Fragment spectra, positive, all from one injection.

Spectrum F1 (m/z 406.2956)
abundant [> 33 %]	406.2958 [C24H40NO4+ precursor]
less abundant [8–33 %]	256.1548 [C13H22NO4+], 388.2853 [C24H38NO3+ (loss of H2O)]
low abundance [≤ 8 %]	79.0545 [C6H7+], 81.0701 [C6H9+], 91.0543 [C7H7+], 93.0700 [C7H9+], 95.0857 [C7H11+], 107.0857 [C8H11+], 121.1013 [C9H13+], 133.1013 [C10H13+], 135.1169 [C10H15+], 158.0814 [C7H12NO3+], 180.1384 [C11H18NO+], 184.0972 [C9H14NO3+], 311.0916, 312.2685 [C22H34N+ (loss of C2H6O4)], 330.2793 [C22H36NO+ (loss of C2H4O3)], 371.1486, 371.1864, 389.1590, 389.1979
ID: Ion formula C24H40NO4+; adduct and structure open. Elutes at 403 s.

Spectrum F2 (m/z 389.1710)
abundant [> 33 %]	255.1132 [C15H15N2O2+], 283.1079 [C16H15N2O3+], 287.1393 [C16H19N2O3+], 329.1495 [C18H21N2O4+ (loss of C2H4O2)], 361.1761 [C19H25N2O5+ (loss of CO)]
less abundant [8–33 %]	227.1191 [C14H15N2O+], 315.1339 [C17H19N2O4+ (loss of C3H6O2)], 357.1426, 389.1675 [C20H25N2O6+ precursor]
low abundance [≤ 8 %]	93.0700, 107.0856, 119.0858, 145.1016, 169.1012, 185.1090, 199.1253, 200.0944, 213.1029 [C13H13N2O+], 241.0977 [C14H13N2O2+], 271.1077, 297.1229 [C17H17N2O3+ (loss of C3H8O3)], 371.1921
ID: Likely formula C20H24N2O6 ([M+H]+, ion C20H25N2O6+). Elutes at 453 s.

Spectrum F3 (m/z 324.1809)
abundant [> 33 %]	261.1488 [C16H21O3+ (loss of CH5NO2)], 289.1436 [C17H21O4+ (loss of H2O + NH3)], 307.1542 [C17H23O5+ (loss of NH3)]
less abundant [8–33 %]	84.0809, 109.1013 [C8H13+], 121.1013 [C9H13+], 129.0910 [C7H13O2+], 201.1279 [C14H17O+], 215.1431 [C15H19O+], 229.1224 [C15H17O2+ (loss of C2H9NO3)], 243.1384 [C16H19O2+ (loss of CH7NO3)], 247.0962 [C14H15O4+ (loss of C3H11NO)], 247.1331 [C15H19O3+ (loss of C2H7NO2)], 249.0760, 271.1328 [C17H19O3+ (loss of 2 H2O + NH3)], 275.1280 [C16H19O4+ (loss of CH7NO)], 289.1079, 289.1796, 306.2140, 307.1183, 307.1904, 324.1834 [C17H26NO5+ precursor]
ID: Ion formula C17H26NO5+; adduct and structure open. Elutes at 406 s.

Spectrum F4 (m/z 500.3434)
abundant [> 33 %]	97.1013 [C7H13+], 125.0963 [C8H13O+], 157.1226 [C9H17O2+]
less abundant [8–33 %]	83.0858 [C6H11+], 89.0599 [C4H9O2+], 107.0857 [C8H11+], 117.0547 [C5H9O3+], 133.0860 [C6H13O3+], 169.1226 [C10H17O2+], 209.1167 [C12H17O3+], 327.2015 [C14H31O8+]
low abundance [≤ 8 %]	81.0701 [C6H9+], 95.0856 [C7H11+], 99.0441 [C5H7O2+], 104.1071, 109.0648 [C7H9O+], 109.1014 [C8H13+], 119.0858 [C9H11+], 145.1014 [C11H13+], 177.1127 [C8H17O4+], 289.1200, 465.2188
ID: Likely formula C23H46O10 ([M+NH4]+, ion C23H50NO10+). Elutes at 470 s.

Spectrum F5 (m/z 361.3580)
abundant [> 33 %]	81.0701 [C6H9+], 361.3581 [C24H45N2+ precursor]
less abundant [8–33 %]	93.0701 [C7H9+], 95.0856 [C7H11+], 107.0857 [C8H11+], 121.1013 [C9H13+], 137.1327 [C10H17+], 140.1434 [C9H18N+], 157.1701 [C9H21N2+], 290.2846 [C20H36N+ (loss of C4H9N)], 343.1535, 343.1915
low abundance [≤ 8 %]	84.0810 [C5H10N+], 109.1014 [C8H13+], 119.0855 [C9H11+], 133.1013 [C10H13+], 157.1012 [C12H13+], 171.1172 [C13H15+], 255.1379, 283.1333, 315.1591, 344.3322 [C24H42N+ (loss of NH3)]
ID: Likely formula C24H44N2 ([M+H]+, ion C24H45N2+). Elutes at 461 s.

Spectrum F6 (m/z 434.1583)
abundant [> 33 %]	137.0599 [C8H9O2+], 155.0705 [C8H11O3+]
less abundant [8–33 %]	81.0701 [C6H9+], 109.0650 [C7H9O+], 111.0442 [C6H7O2+], 127.0755 [C7H11O2+], 177.0548 [C10H9O3+], 195.0658 [C10H11O4+], 331.1186, 385.1040, 399.1807, 417.1331, 417.1915
low abundance [≤ 8 %]	83.0493 [C5H7O+], 93.0701 [C7H9+], 263.0679 [C11H16ClO5+], 313.1078, 349.1298, 367.0954 [C18H20ClO6+ (loss of CH9NO2)], 381.1630, 399.1234, 434.1524
ID: Likely formula C19H25ClO8 ([M+NH4]+, ion C19H29ClNO8+). Elutes at 413 s.

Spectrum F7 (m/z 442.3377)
abundant [> 33 %]	83.0857 [C6H11+], 111.0805 [C7H11O+], 143.1068 [C8H15O2+]
less abundant [8–33 %]	89.0598 [C4H9O2+], 99.0442 [C5H7O2+], 117.0911 [C6H13O2+], 133.0860 [C6H13O3+], 155.1068 [C9H15O2+], 169.1225 [C10H17O2+], 175.1331 [C9H19O3+], 283.1747 [C12H27O7+]
low abundance [≤ 8 %]	115.0755 [C6H11O2+], 129.0910, 177.1124 [C8H17O4+], 233.1747 [C12H25O4+], 329.1382, 347.1490, 393.1518, 407.1690, 407.2087, 425.1799, 425.3117
ID: Likely formula C21H44O8 ([M+NH4]+, ion C21H48NO8+). Elutes at 414 s.

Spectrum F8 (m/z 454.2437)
abundant [> 33 %]	107.0857 [C8H11+], 341.1383 [C20H21O5+], 341.1755 [C21H25O4+], 355.1909 [C22H27O4+ (loss of CH9NO4)], 359.1490 [C20H23O6+ (loss of C3H13NO2)], 359.1864 [C21H27O5+ (loss of C2H9NO3)], 369.1708 [C22H25O5+ (loss of CH11NO3)], 373.1640 [C21H25O6+ (loss of C2H11NO2)], 373.2020 [C22H29O5+ (loss of CH7NO3)], 377.1596 [C20H25O7+ (loss of C3H11NO)], 387.1852, 391.1720, 401.2001, 405.1480, 419.1671, 419.2079 [C23H31O7+ (loss of H2O + NH3)], 437.1707, 437.2224
less abundant [8–33 %]	81.0702 [C6H9+], 109.0650 [C7H9O+], 109.1012 [C8H13+], 299.1643
ID: Likely formula C23H32O8 ([M+NH4]+, ion C23H36NO8+). Elutes at 428 s.

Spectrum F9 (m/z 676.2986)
abundant [> 33 %]	106.0652 [C7H8N+], 132.0445 [C8H6NO+], 225.1025 [C14H13N2O+]
less abundant [8–33 %]	93.0547 [C3H9O3+], 224.0919 [C11H14NO4+], 317.1499 [C17H21N2O4+]
low abundance [≤ 8 %]	75.0444 [C3H7O2+], 150.0553 [C8H8NO2+], 343.1291, 448.1874, 493.1889, 541.2444, 567.2236 [C32H31N4O6+], 641.2623, 659.2699
ID: Likely formula C35H38N4O9 ([M+NH4]+, ion C35H42N5O9+). Elutes at 450 s.
Structure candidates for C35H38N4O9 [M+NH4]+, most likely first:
O=C(Nc1ccc(Cc2ccc(NC(=O)OCC(O)CO)cc2)cc1)Nc1ccc(Cc2ccc(NC(=O)OCC(O)CO)cc2)cc1 (in silico): 0.20
other: 0.80

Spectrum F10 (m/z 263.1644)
abundant [> 33 %]	263.1643 [C16H23O3+ precursor]
less abundant [8–33 %]	147.0805 [C10H11O+], 161.0962 [C11H13O+], 189.0910 [C12H13O2+ (loss of C4H10O)], 203.1432 [C14H19O+ (loss of C2H4O2)], 207.1016 [C12H15O3+ (loss of C4H8)], 245.1538 [C16H21O2+ (loss of H2O)]
low abundance [≤ 8 %]	81.0701, 95.0492, 105.0699 [C8H9+], 107.0856 [C8H11+], 117.0547, 119.0856 [C9H11+], 133.1012 [C10H13+], 135.0805, 143.0856 [C11H11+], 149.0962, 157.1013 [C12H13+], 159.1170 [C12H15+], 163.0756, 185.1326 [C14H17+ (loss of C2H6O3)], 227.1431 [C16H19O+ (loss of 2 H2O)]
ID: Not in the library, but it fragments like Terrecyclic Acid (C=C1C(=O)CC2C3CCC(C(=O)O)C12CC3(C)C) offset by +14.0157 = +CH2. Likely C16H22O3, observed as [M+H]+. The scaffold is a hypothesis. Elutes at 447 s.

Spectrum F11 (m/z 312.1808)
abundant [> 33 %]	155.1068 [C9H15O2+], 237.1124 [C13H17O4+ (loss of C3H9NO)], 295.1541 [C16H23O5+ (loss of NH3)]
less abundant [8–33 %]	113.0961 [C7H13O+], 139.0390 [C7H7O3+], 193.0860 [C11H13O3+], 217.1223 [C14H17O2+ (loss of C2H9NO3)], 219.1018 [C13H15O3+ (loss of C3H11NO2)], 231.1382 [C15H19O2+ (loss of CH7NO3)], 235.1330 [C14H19O3+ (loss of C2H7NO2)], 249.1487 [C15H21O3+ (loss of CH5NO2)], 263.1281 [C15H19O4+ (loss of CH7NO)], 277.1440 [C16H21O4+ (loss of H2O + NH3)]
low abundance [≤ 8 %]	95.0493 [C6H7O+], 95.0856 [C7H11+], 97.0649 [C6H9O+], 175.1119 [C12H15O+], 177.0912 [C11H13O2+], 189.1273 [C13H17O+], 245.1176 [C15H17O3+ (loss of CH9NO2)], 259.1331 [C16H19O3+ (loss of 2 H2O + NH3)], 277.1797
ID: Likely formula C16H22O5 ([M+NH4]+, ion C16H26NO5+). Elutes at 443 s.

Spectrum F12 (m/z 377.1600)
abundant [> 33 %]	81.0701 [C6H9+], 107.0493 [C7H7O+], 109.0650 [C7H9O+], 137.0599 [C8H9O2+], 155.0705 [C8H11O3+], 203.0704 [C12H11O3+], 205.0862 [C12H13O3+], 331.1550 [C19H23O5+ (loss of CH2O2)], 359.1488 [C20H23O6+ (loss of H2O)], 377.1583 [C20H25O7+ precursor]
less abundant [8–33 %]	79.0545 [C6H7+], 97.0650 [C6H9O+], 119.0493 [C8H7O+], 159.0806 [C11H11O+], 164.1072, 165.1105, 267.0846, 299.1647 [C19H23O3+ (loss of CH2O4)], 329.1387 [C19H21O5+ (loss of CH4O2)], 341.1382 [C20H21O5+ (loss of 2 H2O)], 347.1496 [C19H23O6+ (loss of CH2O)], 359.1863
ID: Ion formula C20H25O7+; adduct and structure open. Elutes at 429 s.

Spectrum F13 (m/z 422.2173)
abundant [> 33 %]	327.1592 [C20H23O4+ (loss of C2H9NO3)], 341.1749 [C21H25O4+ (loss of CH7NO3)], 359.1857 [C21H27O5+ (loss of CH5NO2)], 369.1697 [C22H25O5+ (loss of 2 H2O + NH3)], 387.1804 [C22H27O6+ (loss of H2O + NH3)], 405.1924 [C22H29O7+ (loss of NH3)]
less abundant [8–33 %]	95.0856 [C7H11+], 107.0857 [C8H11+], 119.0857 [C9H11+], 133.1011 [C10H13+], 267.1383, 281.1539 [C19H21O2+], 309.1485 [C20H21O3+], 313.1801 [C20H25O3+], 323.1642 [C21H23O3+ (loss of CH9NO4)], 345.1702 [C20H25O5+ (loss of C2H7NO2)], 355.1542 [C21H23O5+ (loss of CH9NO2)], 369.2081, 373.1650 [C21H25O6+ (loss of CH7NO)], 387.1414, 387.2198, 405.1508
ID: Likely formula C22H28O7 ([M+NH4]+, ion C22H32NO7+). Elutes at 446 s.

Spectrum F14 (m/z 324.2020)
abundant [> 33 %]	117.0548 [C5H9O3+], 141.0912 [C8H13O2+]
less abundant [8–33 %]	129.0912 [C7H13O2+], 179.0920 [C7H15O5+], 261.1486, 289.1436, 289.1800, 307.1538, 307.1903
low abundance [≤ 8 %]	97.0649 [C6H9O+], 99.0442 [C5H7O2+], 145.0862 [C7H13O3+], 159.1167 [C12H15+], 161.0812 [C7H13O4+], 201.1275, 205.1227 [C13H17O2+], 229.1227, 231.1387, 243.1383, 247.1333, 271.1692, 275.1275
ID: Likely formula C14H26O7 ([M+NH4]+, ion C14H30NO7+). Elutes at 452 s.

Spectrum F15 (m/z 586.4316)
abundant [> 33 %]	99.0442 [C5H7O2+], 117.0547 [C5H9O3+], 554.4059 [C31H56NO7+ (loss of CH4O)]
less abundant [8–33 %]	81.0701 [C6H9+], 89.0600, 95.0856 [C7H11+], 104.1070 [C5H14NO+], 107.0858 [C8H11+], 109.0649 [C7H9O+], 119.0856 [C9H11+], 133.0859, 156.1021 [C8H14NO2+], 184.0740 [C9H12O4+•], 284.2226 [C16H30NO3+], 312.2175 [C17H30NO4+], 444.3465, 518.3856 [C31H52NO5+ (loss of CH8O3)], 536.3949 [C31H54NO6+ (loss of CH6O2)], 586.4351 [C32H60NO8+ precursor]
low abundance [≤ 8 %]	121.0649 [C8H9O+], 121.1013 [C9H13+], 133.1014 [C10H13+]
ID: Likely formula C32H59NO8 ([M+H]+, ion C32H60NO8+). Elutes at 450 s.

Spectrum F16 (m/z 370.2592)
abundant [> 33 %]	81.0701 [C6H9+], 91.0543 [C7H7+], 93.0700 [C7H9+], 105.0700 [C8H9+], 107.0856 [C8H11+], 117.0699 [C9H9+], 119.0856 [C9H11+], 129.0699 [C10H9+], 131.0857 [C10H11+], 133.1013 [C10H13+], 143.0857 [C11H11+], 145.1013 [C11H13+], 157.1013 [C12H13+], 159.1170 [C12H15+], 161.0963 [C11H13O+], 169.1013 [C13H13+], 173.1326 [C13H17+], 183.1170 [C14H15+], 187.1119 [C13H15O+], 201.1275 [C14H17O+], 229.1226, 335.1855
ID: Likely formula C20H32O5 ([M+NH4]+, ion C20H36NO5+). Elutes at 452 s.

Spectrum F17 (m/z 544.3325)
abundant [> 33 %]	117.0548 [C5H9O3+], 129.0911 [C7H13O2+]
less abundant [8–33 %]	89.0599 [C4H9O2+], 97.0649 [C6H9O+], 133.0861 [C6H13O3+], 141.0912 [C8H13O2+], 183.1381 [C11H19O2+]
low abundance [≤ 8 %]	87.0443, 87.0808, 99.0440, 101.0598, 161.0812 [C7H13O4+], 177.1123, 399.2231, 544.3306 [C24H50NO12+ precursor]
ID: Likely formula C24H46O12 ([M+NH4]+, ion C24H50NO12+). Elutes at 444 s.

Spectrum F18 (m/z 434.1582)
abundant [> 33 %]	137.0599 [C8H9O2+], 155.0705 [C8H11O3+]
less abundant [8–33 %]	81.0702 [C6H9+], 109.0650 [C7H9O+], 111.0442 [C6H7O2+], 127.0754 [C7H11O2+], 195.0654 [C10H11O4+], 331.1180 [C15H22ClNO5+•], 367.0940 [C18H20ClO6+ (loss of CH9NO2)], 381.1576, 385.1049 [C18H22ClO7+ (loss of CH7NO)], 399.1226, 417.1327 [C19H26ClO8+ (loss of NH3)]
low abundance [≤ 8 %]	79.0546 [C6H7+], 83.0493 [C5H7O+], 167.0708 [C9H11O3+], 177.0549 [C10H9O3+], 263.0682 [C11H16ClO5+], 363.1447, 371.1852, 399.1807, 417.1916
ID: Likely formula C19H25ClO8 ([M+NH4]+, ion C19H29ClNO8+). Elutes at 452 s.

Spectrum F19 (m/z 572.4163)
abundant [> 33 %]	89.0599, 95.0857 [C7H11+], 99.0443 [C5H7O2+], 554.4053 [C31H56NO7+ (loss of H2O)], 572.4131 [C31H58NO8+ precursor]
less abundant [8–33 %]	79.0546 [C6H7+], 93.0700 [C7H9+], 95.0493 [C6H7O+], 97.0648 [C6H9O+], 107.0857 [C8H11+], 109.0653 [C7H9O+], 119.0856 [C9H11+], 121.1012 [C9H13+], 123.0806 [C8H11O+], 133.1014 [C10H13+], 135.0803 [C9H11O+], 139.0754 [C8H11O2+], 145.1010 [C11H13+], 151.0756 [C9H11O2+], 284.2228 [C16H30NO3+], 518.3857 [C31H52NO5+ (loss of 3 H2O)], 536.3954 [C31H54NO6+ (loss of 2 H2O)]
ID: Ion formula C31H58NO8+; adduct and structure open. Elutes at 404 s.

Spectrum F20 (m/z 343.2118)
abundant [> 33 %]	115.0755 [C6H11O2+], 119.0856 [C9H11+], 145.1013 [C11H13+], 159.1170 [C12H15+], 173.0964 [C12H13O+], 175.1119 [C12H15O+], 201.0912, 205.1226, 211.1483 [C16H19+], 215.1433 [C15H19O+], 229.1589 [C16H21O+], 239.1435 [C17H19O+], 257.1539 [C17H21O2+ (loss of CH10O4)], 265.1802 [C16H25O3+ (loss of C2H6O3)], 275.1645 [C17H23O3+ (loss of CH8O3)], 289.1803 [C18H25O3+ (loss of 3 H2O)], 293.1746 [C17H25O4+ (loss of CH6O2)], 307.1914 [C18H27O4+ (loss of 2 H2O)]
less abundant [8–33 %]	107.0856 [C8H11+], 159.0805 [C11H11O+], 177.1276 [C12H17O+], 233.1535 [C15H21O2+]
ID: Likely formula C18H30O6 ([M+H]+, ion C18H31O6+). Elutes at 448 s.
Structure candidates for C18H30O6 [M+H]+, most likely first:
COC(=O)C=C(C)CC1OCC(CC=CC(C)C(C)O)C(O)C1O: 0.10
other: 0.90

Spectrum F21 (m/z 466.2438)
abundant [> 33 %]	81.0701 [C6H9+], 95.0493 [C6H7O+], 107.0856 [C8H11+], 109.0649 [C7H9O+], 109.1013 [C8H13+], 133.1014 [C10H13+], 137.0600 [C8H9O2+], 353.1747 [C22H25O4+], 371.1853 [C22H27O5+ (loss of C2H9NO3)], 399.1804 [C23H27O6+ (loss of CH9NO2)], 413.1914, 417.1945, 431.2063 [C24H31O7+ (loss of H2O + NH3)], 449.2212
less abundant [8–33 %]	119.0856 [C9H11+], 121.1013 [C9H13+], 145.1012 [C11H13+], 147.0805 [C10H11O+], 159.1171 [C12H15+], 203.1070 [C13H15O2+], 385.2047, 403.2172
ID: Likely formula C24H32O8 ([M+NH4]+, ion C24H36NO8+). Elutes at 480 s.

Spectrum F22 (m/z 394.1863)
abundant [> 33 %]	137.0599 [C8H9O2+], 190.1592 [C13H20N+], 359.1491 [C20H23O6+ (loss of H2O + NH3)], 359.1861, 377.1588 [C20H25O7+ (loss of NH3)], 377.1978
less abundant [8–33 %]	81.0701 [C6H9+], 155.0704 [C8H11O3+], 203.0704 [C12H11O3+], 205.0861 [C12H13O3+], 299.1278 [C18H19O4+ (loss of C2H9NO3)], 299.1646 [C19H23O3+ (loss of CH5NO4)], 313.1437 [C19H21O4+ (loss of CH7NO3)], 313.1803, 329.1386 [C19H21O5+ (loss of CH7NO2)], 331.1538 [C19H23O5+ (loss of CH5NO2)], 331.1908, 333.1341 [C18H21O6+ (loss of C2H7NO)], 341.1382 [C20H21O5+ (loss of 2 H2O + NH3)], 341.1759, 347.1496 [C19H23O6+ (loss of CH5NO)], 394.1839 [C20H28NO7+ precursor]
ID: Ion formula C20H28NO7+; adduct and structure open. Elutes at 434 s.

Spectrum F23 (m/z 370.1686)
abundant [> 33 %]	109.0649 [C7H9O+], 122.0965 [C8H12N+], 127.0755 [C7H11O2+], 128.0529 [C6H10NS+], 133.0649 [C9H9O+], 150.0915 [C9H12NO+], 151.0756 [C9H11O2+], 167.0527 [C9H11OS+], 192.1020 [C11H14NO2+], 226.0899 [C11H16NO2S+]
less abundant [8–33 %]	79.0545 [C6H7+], 81.0701 [C6H9+], 85.0650 [C5H9O+], 94.0652 [C6H8N+], 105.0700 [C8H9+], 107.0856 [C8H11+], 123.0805 [C8H11O+], 139.0578 [C8H11S+], 164.1072 [C10H14NO+], 168.1021 [C9H14NO2+], 170.0636 [C8H12NOS+], 335.1856
ID: Likely formula C18H27NO5S ([M+H]+, ion C18H28NO5S+). Elutes at 481 s.

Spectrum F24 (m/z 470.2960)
abundant [> 33 %]	117.0547 [C5H9O3+], 169.1225 [C10H17O2+]
less abundant [8–33 %]	81.0703 [C6H9+], 93.0700 [C7H9+], 95.0492 [C6H7O+], 99.0442 [C5H7O2+], 107.0856 [C8H11+], 109.0649 [C7H9O+], 119.0857 [C9H11+], 121.1015 [C9H13+], 133.1015 [C10H13+], 145.1012 [C11H13+], 151.0754 [C9H11O2+], 161.0962 [C11H13O+], 357.1694, 375.1801, 385.1640, 389.1967, 403.1750, 417.1852, 421.1886, 435.2047
ID: Likely formula C21H40O10 ([M+NH4]+, ion C21H44NO10+). Elutes at 454 s.

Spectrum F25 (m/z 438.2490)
abundant [> 33 %]	107.0855 [C8H11+], 109.1011 [C8H13+], 119.0855 [C9H11+], 297.1487, 315.1588, 325.1432 [C20H21O4+], 325.1805 [C21H25O3+], 343.1538 [C20H23O5+ (loss of C3H13NO2)], 343.1911 [C21H27O4+ (loss of C2H9NO3)], 357.1686, 357.2068 [C22H29O4+ (loss of CH7NO3)], 361.1642 [C20H25O6+ (loss of C3H11NO)], 371.1453, 371.1898, 375.1789, 385.2024 [C23H29O5+ (loss of 2 H2O + NH3)], 389.1552, 389.2036, 403.1733, 403.2127 [C23H31O6+ (loss of H2O + NH3)], 421.1764, 421.2257
ID: Likely formula C23H32O7 ([M+NH4]+, ion C23H36NO7+). Elutes at 481 s.

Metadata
Source given for the study: Ocean Environmental Samples
MS platform: Q Exactive
Method: Q Exactive
Dataset: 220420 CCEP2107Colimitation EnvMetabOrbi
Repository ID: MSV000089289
